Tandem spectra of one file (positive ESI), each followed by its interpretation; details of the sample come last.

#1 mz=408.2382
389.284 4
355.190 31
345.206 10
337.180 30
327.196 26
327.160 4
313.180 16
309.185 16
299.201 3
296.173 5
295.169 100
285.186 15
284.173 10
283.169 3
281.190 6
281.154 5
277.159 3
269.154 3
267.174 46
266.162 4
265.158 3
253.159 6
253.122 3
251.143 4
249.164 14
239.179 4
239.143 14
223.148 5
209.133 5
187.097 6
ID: Ion C22H34NO6+, likely [M+NH4]+ of C22H30O6; structure open. Estimated probability 0.98. Eluted at 2153 s.
Peak formulas, by exact mass: 187.097: C9H15O4+ | 209.133: C16H17+ | 223.148: C17H19+ | 239.179: C18H23+ | 249.164: C19H21+ | 267.174: C19H23O+ | 281.154: C19H21O2+ | 281.190: C20H25O+ | 285.186: C19H25O2+ | 295.169: C20H23O2+ | 309.185: C21H25O2+ | 313.180: C20H25O3+ | 327.196: C21H27O3+ | 337.180: C22H25O3+ | 345.206: C21H29O4+ | 355.190: C22H27O4+

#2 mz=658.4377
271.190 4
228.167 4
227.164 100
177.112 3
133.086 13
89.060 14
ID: Ion C31H64NO13+, likely [M+NH4]+ of C31H60O13; structure open. Estimated probability 0.98. Eluted at 2161 s.
Ranked candidates for C31H60O13 [M+NH4]+: CC(=O)CCCCCCCCC(=O)OCCOCCOCCOCCOCCOCCOCCOCCOCCOCCO (in silico): 0.13 | C=C(CCCCCCCCC(=O)O)OCCOCCOCCOCCOCCOCCOCCOCCOCCOCCO (in silico): 0.04 | none of these: 0.83
Peak formulas, by exact mass: 89.060: C4H9O2+ | 133.086: C6H13O3+ | 227.164: C13H23O3+ | 271.190: C15H27O4+

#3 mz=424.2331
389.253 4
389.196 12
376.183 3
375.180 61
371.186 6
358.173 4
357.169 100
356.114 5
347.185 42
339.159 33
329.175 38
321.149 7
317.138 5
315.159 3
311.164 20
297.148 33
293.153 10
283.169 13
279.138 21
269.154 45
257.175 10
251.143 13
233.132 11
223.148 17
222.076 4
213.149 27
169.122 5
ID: Ion C22H34NO7+, likely [M+NH4]+ of C22H30O7; structure open. Estimated probability 0.99. Eluted at 2165 s.
Ranked candidates for C22H30O7 [M+NH4]+: C=C1CC23CC1(O)CCC2C1(C=O)CC(O)CC(C)(C(=O)OC)C1C3C(=O)OC: 0.10 | C=C1CC23CC1(O)C(O)CC2C1(C=O)CCCC(C)(C(=O)OC)C1C3C(=O)OC: 0.05 | none of these: 0.85
Peak formulas, by exact mass: 169.122: C10H17O2+ | 213.149: C12H21O3+ | 222.076: C11H12NO4+ | 223.148: C17H19+ | 233.132: C18H17+ | 257.175: C14H25O4+ | 279.138: C19H19O2+ | 283.169: C19H23O2+ | 293.153: C20H21O2+ | 297.148: C19H21O3+ | 311.164: C20H23O3+ | 321.149: C21H21O3+ | 329.175: C20H25O4+ | 339.159: C21H23O4+ | 347.185: C20H27O5+ | 357.169: C21H25O5+ | 371.186: C22H27O5+ | 375.180: C21H27O6+ | 389.196: C22H29O6+

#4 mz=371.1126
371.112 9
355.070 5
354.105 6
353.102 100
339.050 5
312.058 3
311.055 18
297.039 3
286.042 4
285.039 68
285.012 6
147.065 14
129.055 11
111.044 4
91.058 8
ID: Ion C20H19O7+, likely [M+H]+ of C20H18O7; structure open. Estimated probability 0.98. Eluted at 2169 s.
Ranked candidates for C20H18O7 [M+H]+: Norsolorinic acid, CCCCCC(=O)c1c(O)cc2c(c1O)C(=O)c1c(O)cc(O)cc1C2=O: 0.58 | 5'-epi-averufanin, CC1CCCC(c2c(O)cc3c(c2O)C(=O)c2c(O)cc(O)cc2C3=O)O1: 0.11 | CC(O)CCC1COc2cc3c(c(O)c21)C(=O)c1c(O)cc(O)cc1C3=O: 0.04 | none of these: 0.27
Peak formulas, by exact mass: 129.055: C6H9O3+ | 147.065: C6H11O4+ | 285.039: C15H9O6+ | 311.055: C17H11O6+ | 353.102: C20H17O6+ | 371.112: C20H19O7+ precursor

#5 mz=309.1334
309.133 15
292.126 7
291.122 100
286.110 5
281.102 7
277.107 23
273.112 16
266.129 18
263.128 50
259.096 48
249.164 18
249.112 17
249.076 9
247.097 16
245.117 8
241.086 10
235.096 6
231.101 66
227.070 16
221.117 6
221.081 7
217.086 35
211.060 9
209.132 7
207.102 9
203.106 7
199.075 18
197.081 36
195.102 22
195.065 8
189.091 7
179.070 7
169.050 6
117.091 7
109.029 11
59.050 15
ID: Ion C16H21O6+, likely [M+H]+ of C16H20O6; structure open. Estimated probability 0.93. Eluted at 2173 s.
Ranked candidates for C16H20O6 [M+H]+: COC1=C(OC)C(=O)C(CCC2(C)CCC(=O)O2)=C(C)C1=O: 0.30 | COC1=C(OC)C(=O)C(CC=C(C)CCC(=O)O)=C(C)C1=O: 0.17 | COCC12C(=O)C(OC)=CC(=O)C1CC=C(C)C2CC(=O)O: 0.09 | C=CCC1=C(C(C)(C)CC(=O)O)C(=O)C(OC)=C(OC)C1=O: 0.04 | none of these: 0.40
Peak formulas, by exact mass: 59.050: C3H7O+ | 109.029: C6H5O2+ | 117.091: C6H13O2+ | 169.050: C8H9O4+ | 179.070: C10H11O3+ | 189.091: C12H13O2+ | 195.065: C10H11O4+ | 195.102: C11H15O3+ | 197.081: C10H13O4+ | 199.075: C13H11O2+ | 203.106: C13H15O2+ | 207.102: C12H15O3+ | 211.060: C10H11O5+ | 217.086: C13H13O3+ | 221.081: C12H13O4+ | 221.117: C13H17O3+ | 227.070: C14H11O3+ | 231.101: C14H15O3+ | 235.096: C13H15O4+ | 241.086: C15H13O3+ | 245.117: C15H17O3+ | 247.097: C14H15O4+ | 249.076: C13H13O5+ | 249.112: C14H17O4+ | 259.096: C15H15O4+ | 263.128: C15H19O4+ | 273.112: C16H17O4+ | 277.107: C15H17O5+ | 281.102: C14H17O6+ | 291.122: C16H19O5+ | 309.133: C16H21O6+ precursor

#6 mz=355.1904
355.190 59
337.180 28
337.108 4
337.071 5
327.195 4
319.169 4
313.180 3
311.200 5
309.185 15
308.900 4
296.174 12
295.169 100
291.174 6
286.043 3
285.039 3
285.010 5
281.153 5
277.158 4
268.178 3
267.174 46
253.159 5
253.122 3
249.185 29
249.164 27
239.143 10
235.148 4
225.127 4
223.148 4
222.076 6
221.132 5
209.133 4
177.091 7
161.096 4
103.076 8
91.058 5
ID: Composition C22H27O4+; not identified further. Estimated probability 1.00. Eluted at 2174 s.
Peak formulas, by exact mass: 103.076: C5H11O2+ | 161.096: C11H13O+ | 177.091: C11H13O2+ | 209.133: C16H17+ | 221.132: C17H17+ | 223.148: C17H19+ | 225.127: C16H17O+ | 239.143: C17H19O+ | 249.164: C19H21+ | 253.159: C18H21O+ | 267.174: C19H23O+ | 281.153: C19H21O2+ | 291.174: C21H23O+ | 295.169: C20H23O2+ | 309.185: C21H25O2+ | 311.200: C21H27O2+ | 327.195: C21H27O3+ | 337.180: C22H25O3+ | 355.190: C22H27O4+ precursor

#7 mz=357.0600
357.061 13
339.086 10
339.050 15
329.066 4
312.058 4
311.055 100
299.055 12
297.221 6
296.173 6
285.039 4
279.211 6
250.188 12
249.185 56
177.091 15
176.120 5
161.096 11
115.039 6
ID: Ion C18H13O8+, likely [M+H]+ of C18H12O8; structure open. Estimated probability 0.94. Eluted at 2175 s.
Peak formulas, by exact mass: 299.055: C16H11O6+ | 311.055: C17H11O6+ | 329.066: C17H13O7+ | 339.050: C18H11O7+ | 357.061: C18H13O8+ precursor

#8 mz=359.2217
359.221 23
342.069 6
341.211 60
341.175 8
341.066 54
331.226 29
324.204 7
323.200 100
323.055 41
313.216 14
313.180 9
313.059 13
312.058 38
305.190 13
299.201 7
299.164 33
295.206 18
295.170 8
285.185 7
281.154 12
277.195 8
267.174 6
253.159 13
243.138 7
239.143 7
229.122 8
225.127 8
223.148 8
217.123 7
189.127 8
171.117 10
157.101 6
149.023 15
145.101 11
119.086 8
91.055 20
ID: Composition C22H31O4+; not identified further. Estimated probability 1.00. Eluted at 2176 s.
Peak formulas, by exact mass: 91.055: C7H7+ | 119.086: C9H11+ | 145.101: C11H13+ | 149.023: C8H5O3+ | 157.101: C12H13+ | 171.117: C13H15+ | 189.127: C13H17O+ | 217.123: C14H17O2+ | 223.148: C17H19+ | 225.127: C16H17O+ | 229.122: C15H17O2+ | 239.143: C17H19O+ | 243.138: C16H19O2+ | 253.159: C18H21O+ | 267.174: C19H23O+ | 277.195: C21H25+ | 281.154: C19H21O2+ | 295.170: C20H23O2+ | 295.206: C21H27O+ | 299.164: C19H23O3+ | 299.201: C20H27O2+ | 305.190: C22H25O+ | 313.180: C20H25O3+ | 313.216: C21H29O2+ | 323.200: C22H27O2+ | 331.226: C21H31O3+ | 341.211: C22H29O3+ | 359.221: C22H31O4+ precursor

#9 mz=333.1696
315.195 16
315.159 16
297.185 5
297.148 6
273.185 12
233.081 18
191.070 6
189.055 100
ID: Composition C19H25O5+; not identified further. Estimated probability 0.99. Eluted at 2178 s.
Peak formulas, by exact mass: 189.055: C11H9O3+ | 191.070: C11H11O3+ | 233.081: C13H13O4+ | 297.148: C19H21O3+ | 315.159: C19H23O4+

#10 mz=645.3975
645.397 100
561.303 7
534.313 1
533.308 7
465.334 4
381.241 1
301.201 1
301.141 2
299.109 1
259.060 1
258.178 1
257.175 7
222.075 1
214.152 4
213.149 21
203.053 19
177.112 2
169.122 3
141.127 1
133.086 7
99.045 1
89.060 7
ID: Ion C35H58NaO9+, likely [M+Na]+ of C35H58O9; structure open. Estimated probability 0.97. Eluted at 2181 s.
Peak formulas, by exact mass: 99.045: C5H7O2+ | 169.122: C10H17O2+ | 203.053: C6H12NaO6+ | 213.149: C12H21O3+ | 257.175: C14H25O4+ | 259.060: C14H11O5+ | 301.141: C16H22NaO4+ | 301.201: C16H29O5+ | 465.334: C29H46NaO3+ | 533.308: C28H46NaO8+ | 561.303: C29H46NaO9+ | 645.397: C35H58NaO9+ precursor

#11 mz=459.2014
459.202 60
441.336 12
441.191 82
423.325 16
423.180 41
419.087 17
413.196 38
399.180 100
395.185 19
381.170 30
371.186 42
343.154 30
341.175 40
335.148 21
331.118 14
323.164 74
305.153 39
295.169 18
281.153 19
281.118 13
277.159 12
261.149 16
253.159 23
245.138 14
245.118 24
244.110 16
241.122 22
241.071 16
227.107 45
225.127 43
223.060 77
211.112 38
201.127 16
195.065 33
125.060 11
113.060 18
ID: Composition C25H31O8+; not identified further. Estimated probability 1.00. Eluted at 2183 s.
Peak formulas, by exact mass: 113.060: C6H9O2+ | 125.060: C7H9O2+ | 195.065: C10H11O4+ | 201.127: C14H17O+ | 211.112: C15H15O+ | 223.060: C11H11O5+ | 225.127: C16H17O+ | 227.107: C15H15O2+ | 241.071: C11H13O6+ | 241.122: C16H17O2+ | 244.110: C15H16O3+• | 245.118: C15H17O3+ | 245.138: C12H21O5+ | 253.159: C18H21O+ | 261.149: C16H21O3+ | 277.159: C20H21O+ | 281.118: C18H17O3+ | 281.153: C19H21O2+ | 295.169: C20H23O2+ | 305.153: C21H21O2+ | 323.164: C21H23O3+ | 331.118: C18H19O6+ | 341.175: C21H25O4+ | 343.154: C20H23O5+ | 371.186: C22H27O5+ | 381.170: C23H25O5+ | 395.185: C24H27O5+ | 399.180: C23H27O6+ | 413.196: C24H29O6+ | 423.180: C25H27O6+ | 441.191: C25H29O7+ | 459.202: C25H31O8+ precursor

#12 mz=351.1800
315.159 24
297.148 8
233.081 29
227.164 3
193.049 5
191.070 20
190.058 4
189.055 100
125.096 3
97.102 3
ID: Ion C19H27O6+, likely [M+H]+ of C19H26O6; structure open. Estimated probability 0.81. Eluted at 2186 s.
Peak formulas, by exact mass: 189.055: C11H9O3+ | 191.070: C11H11O3+ | 193.049: C10H9O4+ | 233.081: C13H13O4+ | 297.148: C19H21O3+ | 315.159: C19H23O4+

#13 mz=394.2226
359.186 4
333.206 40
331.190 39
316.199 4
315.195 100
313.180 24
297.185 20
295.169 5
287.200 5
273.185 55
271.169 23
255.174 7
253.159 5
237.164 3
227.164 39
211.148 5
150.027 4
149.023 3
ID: Ion C21H32NO6+, likely [M+NH4]+ of C21H28O6; structure open. Estimated probability 0.96. Eluted at 2190 s.
Peak formulas, by exact mass: 211.148: C16H19+ | 227.164: C13H23O3+ | 253.159: C18H21O+ | 255.174: C18H23O+ | 271.169: C18H23O2+ | 273.185: C18H25O2+ | 287.200: C19H27O2+ | 295.169: C20H23O2+ | 297.185: C20H25O2+ | 313.180: C20H25O3+ | 315.195: C20H27O3+ | 331.190: C20H27O4+ | 333.206: C20H29O4+ | 359.186: C21H27O5+

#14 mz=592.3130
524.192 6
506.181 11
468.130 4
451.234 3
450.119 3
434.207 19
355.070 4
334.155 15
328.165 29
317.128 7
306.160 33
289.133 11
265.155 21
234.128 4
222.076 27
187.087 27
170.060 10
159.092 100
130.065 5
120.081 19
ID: Ion C32H42N5O6+, likely [M+H]+ of C32H41N5O6; structure open. Estimated probability 1.00. Eluted at 2197 s.
Peak formulas, by exact mass: 120.081: C8H10N+ | 130.065: C9H8N+ | 159.092: C10H11N2+ | 170.060: C11H8NO+ | 187.087: C11H11N2O+ | 222.076: C11H12NO4+ | 265.155: C14H21N2O3+ | 289.133: C19H17N2O+ | 306.160: C19H20N3O+ | 328.165: C18H22N3O3+ | 334.155: C20H20N3O2+ | 434.207: C25H28N3O4+

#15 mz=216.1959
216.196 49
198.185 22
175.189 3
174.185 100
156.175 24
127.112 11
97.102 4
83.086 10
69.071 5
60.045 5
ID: Composition C12H26NO2+; not identified further. Class: Carboxylic acids and derivatives. Estimated probability 1.00. Eluted at 2203 s.
Peak formulas, by exact mass: 60.045: C2H6NO+ | 69.071: C5H9+ | 83.086: C6H11+ | 127.112: C8H15O+ | 156.175: C10H22N+ | 174.185: C10H24NO+ | 198.185: C12H24NO+ | 216.196: C12H26NO2+ precursor

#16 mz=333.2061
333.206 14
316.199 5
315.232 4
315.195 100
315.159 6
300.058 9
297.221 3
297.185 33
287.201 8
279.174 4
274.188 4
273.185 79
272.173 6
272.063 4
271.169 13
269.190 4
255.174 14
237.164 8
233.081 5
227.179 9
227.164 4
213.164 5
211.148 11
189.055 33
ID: Composition C20H29O4+; not identified further. Estimated probability 1.00. Eluted at 2203 s.
Peak formulas, by exact mass: 189.055: C11H9O3+ | 211.148: C16H19+ | 213.164: C16H21+ | 227.179: C17H23+ | 233.081: C13H13O4+ | 237.164: C18H21+ | 255.174: C18H23O+ | 271.169: C18H23O2+ | 273.185: C18H25O2+ | 287.201: C19H27O2+ | 297.185: C20H25O2+ | 315.195: C20H27O3+ | 333.206: C20H29O4+ precursor

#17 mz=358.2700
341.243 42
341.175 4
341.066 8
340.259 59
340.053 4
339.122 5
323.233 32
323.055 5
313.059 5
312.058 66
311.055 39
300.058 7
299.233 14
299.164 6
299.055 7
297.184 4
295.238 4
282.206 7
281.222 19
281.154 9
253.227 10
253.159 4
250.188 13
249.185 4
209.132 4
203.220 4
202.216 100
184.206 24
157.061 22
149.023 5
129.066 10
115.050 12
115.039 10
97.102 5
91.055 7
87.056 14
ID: Ion C18H36N3O4+, likely [M+H]+ of C18H35N3O4; structure open. Class: Carboxylic acids and derivatives. Estimated probability 0.92. Eluted at 2219 s.
Peak formulas, by exact mass: 87.056: C3H7N2O+ | 91.055: C7H7+ | 97.102: C7H13+ | 115.039: C5H7O3+ | 115.050: C4H7N2O2+ | 129.066: C5H9N2O2+ | 149.023: C8H5O3+ | 157.061: C6H9N2O3+ | 184.206: C12H26N+ | 202.216: C12H28NO+ | 249.185: C16H25O2+ | 253.227: C15H29N2O+ | 281.222: C16H29N2O2+ | 282.206: C16H28NO3+ | 295.238: C17H31N2O2+ | 299.233: C16H31N2O3+ | 323.233: C18H31N2O3+ | 340.259: C18H34N3O3+ | 341.243: C18H33N2O4+

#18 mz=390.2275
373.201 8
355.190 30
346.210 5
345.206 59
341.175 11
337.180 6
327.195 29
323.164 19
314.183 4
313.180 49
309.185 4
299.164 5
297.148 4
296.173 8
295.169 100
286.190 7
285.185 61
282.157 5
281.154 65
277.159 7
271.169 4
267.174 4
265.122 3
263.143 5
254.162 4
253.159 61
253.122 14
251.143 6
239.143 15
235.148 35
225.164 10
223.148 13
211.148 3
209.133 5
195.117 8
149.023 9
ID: Ion C22H32NO5+, likely [M+NH4]+ of C22H28O5; structure open. Estimated probability 0.90. Eluted at 2221 s.
Peak formulas, by exact mass: 149.023: C8H5O3+ | 195.117: C15H15+ | 209.133: C16H17+ | 223.148: C17H19+ | 225.164: C17H21+ | 239.143: C17H19O+ | 253.159: C18H21O+ | 263.143: C19H19O+ | 267.174: C19H23O+ | 277.159: C20H21O+ | 281.154: C19H21O2+ | 285.185: C19H25O2+ | 295.169: C20H23O2+ | 297.148: C19H21O3+ | 299.164: C19H23O3+ | 309.185: C21H25O2+ | 313.180: C20H25O3+ | 323.164: C21H23O3+ | 327.195: C21H27O3+ | 337.180: C22H25O3+ | 341.175: C21H25O4+ | 345.206: C21H29O4+ | 355.190: C22H27O4+ | 373.201: C22H29O5+

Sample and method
Species: Aspergillus nidulans
Acquired on: Q Exactive
Preparation in this study: Organic solvent extracts of fungal cultures analysed by LC-MS/MS on a Q Exactive.
This injection: strain: FGSC A4; extract: organic solvent extract; genotype: wild type
Title: Effect of HDAC inhibition on metabolome of Aspergillus nidulans and discovery of many aspercryptins
